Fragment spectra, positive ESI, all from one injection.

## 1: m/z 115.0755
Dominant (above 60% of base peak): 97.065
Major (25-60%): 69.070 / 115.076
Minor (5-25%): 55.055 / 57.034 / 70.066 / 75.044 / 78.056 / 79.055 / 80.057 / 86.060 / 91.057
Precursor ion composition C6H11O2+; no structure assigned. tR 10.6 min.
Peak assignments: m/z 115.076 C6H11O2+ (precursor); m/z 97.065 C6H9O+ (H2O lost); m/z 79.055 C6H7+ (2 H2O lost); m/z 75.044 C3H7O2+ (C3H4 lost); m/z 69.070 C5H9+ (CH2O2 lost); m/z 57.034 C3H5O+ (C3H6O lost); m/z 55.055 C4H7+ (C2H4O2 lost)

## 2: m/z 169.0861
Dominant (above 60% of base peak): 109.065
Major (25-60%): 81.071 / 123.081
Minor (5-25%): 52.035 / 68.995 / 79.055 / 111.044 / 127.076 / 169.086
Likely formula C9H12O3 ([M+H]+, ion C9H13O3+). Confidence 0.96. tR 11.0 min.
Ranked candidates for C9H12O3 [M+H]+: 3-methyl-2-(3-oxobutyl)-2H-furan-5-one, CC(=O)CCC1OC(=O)C=C1C 0.40; 3,5-dimethyl-5-(2-oxopropyl)furan-2-one, CC(=O)CC1(C)C=C(C)C(=O)O1 0.10; CC(=O)CCC1=C(C)COC1=O (in silico) 0.05; something else 0.45
Peak assignments: m/z 169.086 C9H13O3+ (precursor); m/z 127.076 C7H11O2+ (C2H2O lost); m/z 123.081 C8H11O+ (CH2O2 lost); m/z 111.044 C6H7O2+ (C3H6O lost); m/z 109.065 C7H9O+ (C2H4O2 lost); m/z 81.071 C6H9+ (C3H4O3 lost); m/z 79.055 C6H7+ (C3H6O3 lost)

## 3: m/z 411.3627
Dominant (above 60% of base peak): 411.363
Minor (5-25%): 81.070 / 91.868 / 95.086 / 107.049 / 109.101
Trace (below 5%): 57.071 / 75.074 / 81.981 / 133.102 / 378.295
Ion formula C29H47O+; adduct and structure open. Confidence 0.98. tR 9.7 min.
Ranked candidates for C29H46O [M+H]+: Stigmasta-3,5-dien-7-one, CCC(CCC(C)C1CCC2C3C(=O)C=C4C=CCCC4(C)C3CCC12C)C(C)C 0.11; C#CC(CCC(C)C1CCC2C3CC=C4CC(O)CCC4(C)C3CCC12C)C(C)C 0.05; something else 0.84
Peak assignments: m/z 411.363 C29H47O+ (precursor); m/z 133.102 C10H13+; m/z 109.101 C8H13+; m/z 107.049 C7H7O+; m/z 95.086 C7H11+; m/z 81.070 C6H9+; m/z 57.071 C4H9+

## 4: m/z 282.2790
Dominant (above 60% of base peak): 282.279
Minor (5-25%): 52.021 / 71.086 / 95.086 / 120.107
Ion formula C18H36NO+; adduct and structure open. May be an in-source fragment. Confidence 1.00. tR 11.4 min.
Peak assignments: m/z 282.279 C18H36NO+ (precursor); m/z 95.086 C7H11+; m/z 71.086 C5H11+

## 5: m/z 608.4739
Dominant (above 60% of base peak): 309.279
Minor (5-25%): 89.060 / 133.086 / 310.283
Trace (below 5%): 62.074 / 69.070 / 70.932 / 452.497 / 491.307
Likely formula C32H62O9 ([M+NH4]+, ion C32H66NO9+). Likely class: Fatty Acyls. Confidence 0.99. tR 8.2 min.
Ranked candidates for C32H62O9 [M+NH4]+: CCCCCCCCC=CCCCCCCCC(=O)OCCOCCOCCOCCOCCOCCOCCO (in silico) 0.21; something else 0.79
Peak assignments: m/z 309.279 C20H37O2+

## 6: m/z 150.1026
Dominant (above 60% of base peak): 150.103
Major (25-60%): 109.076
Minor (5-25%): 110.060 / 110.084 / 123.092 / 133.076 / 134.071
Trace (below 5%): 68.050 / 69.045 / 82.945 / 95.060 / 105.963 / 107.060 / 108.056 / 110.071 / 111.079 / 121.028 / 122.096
Ion formula C8H12N3+; adduct and structure open. Confidence 1.00. tR 11.8 min.
Peak assignments: m/z 150.103 C8H12N3+ (precursor); m/z 134.071 C7H8N3+ (CH4 lost); m/z 133.076 C8H9N2+ (NH3 lost); m/z 123.092 C7H11N2+ (HCN lost); m/z 110.071 C5H8N3+ (C3H4 lost); m/z 109.076 C6H9N2+ (C2H3N lost); m/z 108.056 C5H6N3+ (C3H6 lost); m/z 107.060 C6H7N2+ (C2H5N lost); m/z 95.060 C5H7N2+ (C3H5N lost); m/z 69.045 C3H5N2+ (C5H7N lost); m/z 68.050 C4H6N+ (C4H6N2 lost)

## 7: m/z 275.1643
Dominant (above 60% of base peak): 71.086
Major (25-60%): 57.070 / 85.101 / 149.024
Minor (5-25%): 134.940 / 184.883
Ion formula C17H23O3+; adduct and structure open. Confidence 1.00. tR 9.4 min.
Peak assignments: m/z 149.024 C8H5O3+; m/z 85.101 C6H13+; m/z 71.086 C5H11+; m/z 57.070 C4H9+

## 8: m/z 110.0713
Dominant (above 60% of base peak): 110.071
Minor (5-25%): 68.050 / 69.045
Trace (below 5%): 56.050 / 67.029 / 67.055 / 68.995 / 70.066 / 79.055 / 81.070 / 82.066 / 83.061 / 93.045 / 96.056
Ion formula C5H8N3+; adduct and structure open. Confidence 1.00. tR 10.2 min.
Peak assignments: m/z 110.071 C5H8N3+ (precursor); m/z 93.045 C5H5N2+ (NH3 lost); m/z 83.061 C4H7N2+ (HCN lost); m/z 70.066 C4H8N+ (CN2 lost); m/z 69.045 C3H5N2+ (C2H3N lost); m/z 68.050 C4H6N+ (CH2N2 lost); m/z 56.050 C3H6N+ (C2H2N2 lost)

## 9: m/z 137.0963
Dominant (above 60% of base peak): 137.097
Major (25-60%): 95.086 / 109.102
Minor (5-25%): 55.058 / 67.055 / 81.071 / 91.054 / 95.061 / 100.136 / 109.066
Ion formula C9H13O+; adduct and structure open. Confidence 1.00. tR 11.3 min.
Ranked candidates for C9H12O [M+H]+: 4-Ethyl-2-methylphenol, CCc1ccc(O)c(C)c1 0.05; 2-Ethyl-6-methylphenol, CCc1cccc(C)c1O 0.04; Cc1ccc(C(C)O)cc1 0.04; 2-Ethyl-4-methylphenol, CCc1cc(C)ccc1O 0.03; something else 0.84
Peak assignments: m/z 137.097 C9H13O+ (precursor); m/z 109.102 C8H13+ (CO lost); m/z 109.066 C7H9O+ (C2H4 lost); m/z 95.086 C7H11+ (C2H2O lost); m/z 91.054 C7H7+ (C2H6O lost); m/z 81.071 C6H9+ (C3H4O lost); m/z 67.055 C5H7+ (C4H6O lost)

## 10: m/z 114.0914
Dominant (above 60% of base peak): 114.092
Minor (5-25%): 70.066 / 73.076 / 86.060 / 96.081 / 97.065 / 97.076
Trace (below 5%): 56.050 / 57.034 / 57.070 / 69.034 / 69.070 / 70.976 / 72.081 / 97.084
Ion formula C6H12NO+; adduct and structure open. Confidence 0.99. tR 10.1 min.
Peak assignments: m/z 114.092 C6H12NO+ (precursor); m/z 97.065 C6H9O+ (NH3 lost); m/z 96.081 C6H10N+ (H2O lost); m/z 86.060 C4H8NO+ (C2H4 lost); m/z 72.081 C4H10N+ (C2H2O lost); m/z 70.066 C4H8N+ (C2H4O lost); m/z 69.070 C5H9+ (CH3NO lost); m/z 69.034 C4H5O+ (C2H7N lost); m/z 57.070 C4H9+ (C2H3NO lost); m/z 57.034 C3H5O+ (C3H7N lost); m/z 56.050 C3H6N+ (C3H6O lost)

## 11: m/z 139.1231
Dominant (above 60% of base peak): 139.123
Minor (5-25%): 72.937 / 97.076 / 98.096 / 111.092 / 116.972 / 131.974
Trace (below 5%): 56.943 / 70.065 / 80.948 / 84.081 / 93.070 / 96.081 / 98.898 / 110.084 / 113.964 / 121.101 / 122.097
Ion formula C8H15N2+; adduct and structure open. Confidence 0.96. tR 9.2 min.
Peak assignments: m/z 139.123 C8H15N2+ (precursor); m/z 122.097 C8H12N+ (NH3 lost); m/z 111.092 C6H11N2+ (C2H4 lost); m/z 98.096 C6H12N+ (C2H3N lost); m/z 97.076 C5H9N2+ (C3H6 lost); m/z 96.081 C6H10N+ (C2H5N lost); m/z 93.070 C7H9+ (CH6N2 lost); m/z 84.081 C5H10N+ (C3H5N lost); m/z 70.065 C4H8N+ (C4H7N lost)

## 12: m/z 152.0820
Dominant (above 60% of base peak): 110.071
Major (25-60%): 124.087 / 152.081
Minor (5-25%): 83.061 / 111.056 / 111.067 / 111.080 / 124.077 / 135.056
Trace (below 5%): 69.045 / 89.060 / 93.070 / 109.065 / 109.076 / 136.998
Ion formula C7H10N3O+; adduct and structure open. Confidence 1.00. tR 11.8 min.
Peak assignments: m/z 152.081 C7H10N3O+ (precursor); m/z 135.056 C7H7N2O+ (NH3 lost); m/z 124.087 C6H10N3+ (CO lost); m/z 111.056 C5H7N2O+ (C2H3N lost); m/z 110.071 C5H8N3+ (C2H2O lost); m/z 83.061 C4H7N2+ (C3H3NO lost)

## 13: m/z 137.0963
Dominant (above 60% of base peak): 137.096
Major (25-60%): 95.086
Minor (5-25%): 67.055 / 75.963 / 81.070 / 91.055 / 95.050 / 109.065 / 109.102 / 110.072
Ion formula C9H13O+; adduct and structure open. Confidence 1.00. tR 10.3 min.
Ranked candidates for C9H12O [M+H]+: 4-Ethyl-2-methylphenol, CCc1ccc(O)c(C)c1 0.05; 2-Ethyl-6-methylphenol, CCc1cccc(C)c1O 0.04; Cc1ccc(C(C)O)cc1 0.04; 2-Ethyl-4-methylphenol, CCc1cc(C)ccc1O 0.03; something else 0.84
Peak assignments: m/z 137.096 C9H13O+ (precursor); m/z 109.102 C8H13+ (CO lost); m/z 109.065 C7H9O+ (C2H4 lost); m/z 95.086 C7H11+ (C2H2O lost); m/z 95.050 C6H7O+ (C3H6 lost); m/z 91.055 C7H7+ (C2H6O lost); m/z 81.070 C6H9+ (C3H4O lost); m/z 67.055 C5H7+ (C4H6O lost)

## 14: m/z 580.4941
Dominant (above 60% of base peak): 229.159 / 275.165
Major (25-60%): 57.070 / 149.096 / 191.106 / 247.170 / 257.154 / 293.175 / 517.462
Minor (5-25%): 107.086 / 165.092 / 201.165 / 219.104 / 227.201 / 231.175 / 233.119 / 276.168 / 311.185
Likely formula C35H62O5 ([M+NH4]+, ion C35H66NO5+). Confidence 0.95. tR 10.0 min.
Peak assignments: m/z 517.462 C34H61O3+ (CH5NO2 lost); m/z 311.185 C17H27O5+; m/z 293.175 C17H25O4+; m/z 275.165 C17H23O3+; m/z 257.154 C17H21O2+; m/z 247.170 C16H23O2+; m/z 231.175 C16H23O+; m/z 229.159 C16H21O+; m/z 227.201 C14H27O2+; m/z 191.106 C12H15O2+; m/z 165.092 C10H13O2+; m/z 149.096 C10H13O+; m/z 107.086 C8H11+; m/z 57.070 C4H9+

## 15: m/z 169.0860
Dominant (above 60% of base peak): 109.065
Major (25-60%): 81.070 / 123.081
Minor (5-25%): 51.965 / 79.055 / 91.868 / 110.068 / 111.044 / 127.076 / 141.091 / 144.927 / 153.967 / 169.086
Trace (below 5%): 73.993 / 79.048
Likely formula C9H12O3 ([M+H]+, ion C9H13O3+). Confidence 0.80. tR 10.4 min.
Ranked candidates for C9H12O3 [M+H]+: 3-methyl-2-(3-oxobutyl)-2H-furan-5-one, CC(=O)CCC1OC(=O)C=C1C 0.12; 3,5-dimethyl-5-(2-oxopropyl)furan-2-one, CC(=O)CC1(C)C=C(C)C(=O)O1 0.05; CC(=O)CCC1=C(C)COC1=O (in silico) 0.04; something else 0.79
Peak assignments: m/z 169.086 C9H13O3+ (precursor); m/z 141.091 C8H13O2+ (CO lost); m/z 127.076 C7H11O2+ (C2H2O lost); m/z 123.081 C8H11O+ (CH2O2 lost); m/z 111.044 C6H7O2+ (C3H6O lost); m/z 109.065 C7H9O+ (C2H4O2 lost); m/z 81.070 C6H9+ (C3H4O3 lost); m/z 79.055 C6H7+ (C3H6O3 lost)

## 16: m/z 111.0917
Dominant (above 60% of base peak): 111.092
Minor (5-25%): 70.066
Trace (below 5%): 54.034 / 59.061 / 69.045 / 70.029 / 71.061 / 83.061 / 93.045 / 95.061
Ion formula C6H11N2+; adduct and structure open. Confidence 1.00. tR 11.8 min.
Peak assignments: m/z 111.092 C6H11N2+ (precursor); m/z 95.061 C5H7N2+ (CH4 lost); m/z 83.061 C4H7N2+ (C2H4 lost); m/z 71.061 C3H7N2+ (C3H4 lost); m/z 70.066 C4H8N+ (C2H3N lost); m/z 69.045 C3H5N2+ (C3H6 lost); m/z 59.061 C2H7N2+ (C4H4 lost); m/z 54.034 C3H4N+ (C3H7N lost)

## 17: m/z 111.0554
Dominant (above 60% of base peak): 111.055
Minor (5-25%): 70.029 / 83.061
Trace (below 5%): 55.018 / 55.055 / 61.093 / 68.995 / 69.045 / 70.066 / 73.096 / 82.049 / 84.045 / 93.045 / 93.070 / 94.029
Ion formula C5H7N2O+; adduct and structure open. Confidence 1.00. tR 11.8 min.
Peak assignments: m/z 111.055 C5H7N2O+ (precursor); m/z 94.029 C5H4NO+ (NH3 lost); m/z 93.045 C5H5N2+ (H2O lost); m/z 84.045 C4H6NO+ (HCN lost); m/z 83.061 C4H7N2+ (CO lost); m/z 70.029 C3H4NO+ (C2H3N lost); m/z 69.045 C3H5N2+ (C2H2O lost); m/z 55.055 C4H7+ (CN2O lost); m/z 55.018 C3H3O+ (C2H4N2 lost)

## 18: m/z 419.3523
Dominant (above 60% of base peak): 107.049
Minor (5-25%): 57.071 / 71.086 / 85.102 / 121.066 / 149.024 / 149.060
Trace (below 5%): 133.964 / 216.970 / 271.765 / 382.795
Ion formula C27H47O3+; adduct and structure open. Likely class: Fatty Acyls. Confidence 1.00. tR 10.7 min.
Peak assignments: m/z 149.060 C9H9O2+; m/z 121.066 C8H9O+; m/z 107.049 C7H7O+; m/z 85.102 C6H13+; m/z 71.086 C5H11+; m/z 57.071 C4H9+

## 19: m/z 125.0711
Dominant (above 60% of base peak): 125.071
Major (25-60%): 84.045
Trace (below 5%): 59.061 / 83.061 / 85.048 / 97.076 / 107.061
Ion formula C6H9N2O+; adduct and structure open. Confidence 1.00. tR 11.8 min.
Peak assignments: m/z 125.071 C6H9N2O+ (precursor); m/z 107.061 C6H7N2+ (H2O lost); m/z 84.045 C4H6NO+ (C2H3N lost); m/z 83.061 C4H7N2+ (C2H2O lost)

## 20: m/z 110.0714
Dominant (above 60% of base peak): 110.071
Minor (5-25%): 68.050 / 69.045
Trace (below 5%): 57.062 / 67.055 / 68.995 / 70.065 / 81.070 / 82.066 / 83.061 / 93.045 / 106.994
Ion formula C5H8N3+; adduct and structure open. Confidence 1.00. tR 9.2 min.
Peak assignments: m/z 110.071 C5H8N3+ (precursor); m/z 93.045 C5H5N2+ (NH3 lost); m/z 83.061 C4H7N2+ (HCN lost); m/z 70.065 C4H8N+ (CN2 lost); m/z 69.045 C3H5N2+ (C2H3N lost); m/z 68.050 C4H6N+ (CH2N2 lost)

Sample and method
Acquired on: Q Exactive
Run type: standard
Treatment: iron added
Data set: Cheese culture extracts 20190516
